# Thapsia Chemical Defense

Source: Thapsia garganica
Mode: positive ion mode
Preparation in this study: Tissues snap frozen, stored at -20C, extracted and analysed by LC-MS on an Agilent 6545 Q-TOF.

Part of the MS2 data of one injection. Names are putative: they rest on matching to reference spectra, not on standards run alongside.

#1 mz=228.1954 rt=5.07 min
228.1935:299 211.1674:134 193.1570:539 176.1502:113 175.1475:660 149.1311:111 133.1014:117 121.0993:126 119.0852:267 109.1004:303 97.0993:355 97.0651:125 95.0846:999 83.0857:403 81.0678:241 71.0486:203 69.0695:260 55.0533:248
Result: The ion is C13H26NO2+.
Annotated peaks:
- 55.0533 = C4H7+
- 69.0695 = C5H9+
- 71.0486 = C4H7O+
- 83.0857 = C6H11+
- 95.0846 = C7H11+
- 97.0651 = C6H9O+
- 109.1004 = C8H13+
- 119.0852 = C9H11+
- 133.1014 = C10H13+
- 175.1475 = C13H19+
- 228.1935 = precursor

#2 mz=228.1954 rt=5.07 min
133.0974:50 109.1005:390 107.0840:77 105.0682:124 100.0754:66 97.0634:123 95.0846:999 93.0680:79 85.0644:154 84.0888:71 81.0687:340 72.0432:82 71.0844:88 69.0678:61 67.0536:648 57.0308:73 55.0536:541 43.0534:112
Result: The ion is C13H26NO2+.
Annotated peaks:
- 43.0534 = C3H7+
- 55.0536 = C4H7+
- 67.0536 = C5H7+
- 71.0844 = C5H11+
- 81.0687 = C6H9+
- 85.0644 = C5H9O+
- 95.0846 = C7H11+
- 100.0754 = C5H10NO+
- 109.1005 = C8H13+

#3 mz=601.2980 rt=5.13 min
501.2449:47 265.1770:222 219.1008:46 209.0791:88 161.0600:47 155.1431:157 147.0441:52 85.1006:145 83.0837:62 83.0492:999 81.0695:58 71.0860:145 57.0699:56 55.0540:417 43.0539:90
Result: C31H46NaO10+; most likely C31H46O10 as [M+Na]+. No structure assigned.
Chance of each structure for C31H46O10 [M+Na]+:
- CC=C(C)C(=O)OC(c1cc(OC)c2c(c1)OCO2)C(C)OC(=O)C(C)(O)C(C)OC(=O)CCCCCCCCC (in silico) 0.22
- not listed 0.78
Annotated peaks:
- 43.0539 = C3H7+
- 55.0540 = C4H7+
- 57.0699 = C4H9+
- 71.0860 = C5H11+
- 81.0695 = C6H9+
- 83.0492 = C5H7O+
- 85.1006 = C6H13+
- 147.0441 = C9H7O2+
- 155.1431 = C10H19O+
- 161.0600 = C10H9O2+
- 209.0791 = C9H14NaO4+
- 219.1008 = C13H15O3+
- 265.1770 = C14H26NaO3+

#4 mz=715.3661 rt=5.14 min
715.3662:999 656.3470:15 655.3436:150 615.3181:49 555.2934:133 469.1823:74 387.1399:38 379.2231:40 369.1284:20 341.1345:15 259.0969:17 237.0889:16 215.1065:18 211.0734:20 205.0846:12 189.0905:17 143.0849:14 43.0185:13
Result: C37H56NaO12+; most likely C37H56O12 as [M+Na]+. No structure assigned. Class: Carboxylic acids and derivatives.
Annotated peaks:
- 43.0185 = C2H3O+
- 143.0849 = C11H11+
- 189.0905 = C12H13O2+
- 205.0846 = C12H13O3+
- 211.0734 = C12H12NaO2+
- 215.1065 = C14H15O2+
- 237.0889 = C14H14NaO2+
- 259.0969 = C15H15O4+
- 341.1345 = C18H22NaO5+
- 379.2231 = C23H32NaO3+
- 387.1399 = C19H24NaO7+
- 469.1823 = C24H30NaO8+
- 615.3181 = C34H47O10+
- 655.3436 = C35H52NaO10+
- 715.3662 = precursor

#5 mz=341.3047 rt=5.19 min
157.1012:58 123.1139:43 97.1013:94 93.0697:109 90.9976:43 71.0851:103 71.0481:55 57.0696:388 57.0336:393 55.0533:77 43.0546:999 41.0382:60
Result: The ion is C21H41O3+.
Annotated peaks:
- 41.0382 = C3H5+
- 43.0546 = C3H7+
- 55.0533 = C4H7+
- 57.0336 = C3H5O+
- 57.0696 = C4H9+
- 71.0481 = C4H7O+
- 71.0851 = C5H11+
- 93.0697 = C7H9+
- 97.1013 = C7H13+

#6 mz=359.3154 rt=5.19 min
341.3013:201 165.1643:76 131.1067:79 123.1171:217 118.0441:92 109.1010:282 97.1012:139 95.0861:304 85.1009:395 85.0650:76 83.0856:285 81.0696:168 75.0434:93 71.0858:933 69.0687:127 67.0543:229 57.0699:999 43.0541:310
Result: [M+H]+ of C21H42O4. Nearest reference: MG 18:0; the fit is partial. Branching and the place of the chain on the backbone are not determined. Compound class: monoacylglycerol.
Annotated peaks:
- 57.0699 = C4H9+
- 67.0543 = C5H7+
- 71.0858 = C5H11+
- 75.0434 = C3H7O2+
- 81.0696 = C6H9+
- 83.0856 = C6H11+
- 85.0650 = C5H9O+
- 85.1009 = C6H13+
- 95.0861 = C7H11+
- 97.1012 = C7H13+
- 109.1010 = C8H13+
- 123.1171 = C9H15+

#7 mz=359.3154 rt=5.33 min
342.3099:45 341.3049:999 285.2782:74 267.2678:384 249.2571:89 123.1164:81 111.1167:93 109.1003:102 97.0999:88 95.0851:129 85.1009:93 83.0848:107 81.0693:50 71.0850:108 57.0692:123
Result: [M+H]+ of C21H42O4. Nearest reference: MG 18:0; the fit is partial. (monoacylglycerol).
Annotated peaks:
- 57.0692 = C4H9+
- 71.0850 = C5H11+
- 81.0693 = C6H9+
- 83.0848 = C6H11+
- 85.1009 = C6H13+
- 95.0851 = C7H11+
- 109.1003 = C8H13+
- 111.1167 = C8H15+
- 123.1164 = C9H15+
- 249.2571 = C18H33+
- 267.2678 = C18H35O+
- 285.2782 = C18H37O2+
- 341.3049 = C21H41O3+

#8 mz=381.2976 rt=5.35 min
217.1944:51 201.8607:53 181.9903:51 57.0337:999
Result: C21H42NaO4+; most likely C21H42O4 as [M+Na]+. No structure assigned. Class: Glycerolipids. Another ion of the same compound would help confirm this.
Annotated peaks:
- 57.0337 = C3H5O+

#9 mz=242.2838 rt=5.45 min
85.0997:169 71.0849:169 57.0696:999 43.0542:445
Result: The ion is C16H36N+. Class: Organonitrogen compounds.
Annotated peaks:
- 43.0542 = C3H7+
- 57.0696 = C4H9+
- 71.0849 = C5H11+

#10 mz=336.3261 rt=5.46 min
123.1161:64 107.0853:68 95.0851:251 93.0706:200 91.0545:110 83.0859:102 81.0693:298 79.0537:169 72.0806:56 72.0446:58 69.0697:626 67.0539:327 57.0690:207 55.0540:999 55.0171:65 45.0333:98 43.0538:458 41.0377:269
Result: The ion is C22H42NO+.
Annotated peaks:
- 41.0377 = C3H5+
- 43.0538 = C3H7+
- 45.0333 = C2H5O+
- 55.0171 = C3H3O+
- 55.0540 = C4H7+
- 57.0690 = C4H9+
- 67.0539 = C5H7+
- 69.0697 = C5H9+
- 72.0446 = C3H6NO+
- 72.0806 = C4H10N+
- 79.0537 = C6H7+
- 81.0693 = C6H9+
- 83.0859 = C6H11+
- 91.0545 = C7H7+
- 93.0706 = C7H9+
- 95.0851 = C7H11+
- 107.0853 = C8H11+
- 123.1161 = C9H15+

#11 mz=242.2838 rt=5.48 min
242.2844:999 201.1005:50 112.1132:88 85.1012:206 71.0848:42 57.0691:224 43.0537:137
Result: The ion is C16H36N+. Class: Organonitrogen compounds.
Annotated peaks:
- 43.0537 = C3H7+
- 57.0691 = C4H9+
- 71.0848 = C5H11+
- 85.1012 = C6H13+
- 242.2844 = precursor

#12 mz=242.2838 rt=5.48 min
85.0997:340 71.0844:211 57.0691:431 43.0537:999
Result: The ion is C16H36N+. Class: Organonitrogen compounds.
Annotated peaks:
- 43.0537 = C3H7+
- 57.0691 = C4H9+
- 71.0844 = C5H11+

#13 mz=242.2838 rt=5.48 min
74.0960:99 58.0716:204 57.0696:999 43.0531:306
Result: The ion is C16H36N+. Class: Organonitrogen compounds.
Annotated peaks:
- 43.0531 = C3H7+
- 57.0696 = C4H9+
- 74.0960 = C4H12N+

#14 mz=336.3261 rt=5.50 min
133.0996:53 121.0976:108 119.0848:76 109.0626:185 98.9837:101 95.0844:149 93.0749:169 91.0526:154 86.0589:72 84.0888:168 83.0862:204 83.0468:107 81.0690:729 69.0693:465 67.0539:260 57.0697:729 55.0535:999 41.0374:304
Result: The ion is C22H42NO+.
Annotated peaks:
- 55.0535 = C4H7+
- 57.0697 = C4H9+
- 67.0539 = C5H7+
- 69.0693 = C5H9+
- 81.0690 = C6H9+
- 83.0862 = C6H11+
- 86.0589 = C4H8NO+
- 95.0844 = C7H11+
- 119.0848 = C9H11+

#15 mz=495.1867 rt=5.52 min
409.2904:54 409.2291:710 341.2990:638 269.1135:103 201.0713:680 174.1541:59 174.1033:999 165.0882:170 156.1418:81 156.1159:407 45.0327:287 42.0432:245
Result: No confident match or formula.

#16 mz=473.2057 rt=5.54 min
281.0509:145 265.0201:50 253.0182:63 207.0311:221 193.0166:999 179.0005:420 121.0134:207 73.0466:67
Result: No annotation.

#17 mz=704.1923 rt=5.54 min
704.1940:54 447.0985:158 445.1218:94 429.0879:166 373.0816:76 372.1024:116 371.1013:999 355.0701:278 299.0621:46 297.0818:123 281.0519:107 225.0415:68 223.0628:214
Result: Unassigned.

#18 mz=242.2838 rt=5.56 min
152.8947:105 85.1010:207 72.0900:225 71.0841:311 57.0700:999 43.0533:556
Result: The ion is C16H36N+. Class: Organonitrogen compounds.
Annotated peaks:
- 43.0533 = C3H7+
- 57.0700 = C4H9+
- 85.1010 = C6H13+

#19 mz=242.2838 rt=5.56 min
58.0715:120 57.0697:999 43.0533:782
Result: The ion is C16H36N+. Class: Organonitrogen compounds.
Annotated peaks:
- 43.0533 = C3H7+
- 57.0697 = C4H9+

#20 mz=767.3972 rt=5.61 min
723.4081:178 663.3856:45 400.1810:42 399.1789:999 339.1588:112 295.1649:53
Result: Unassigned.
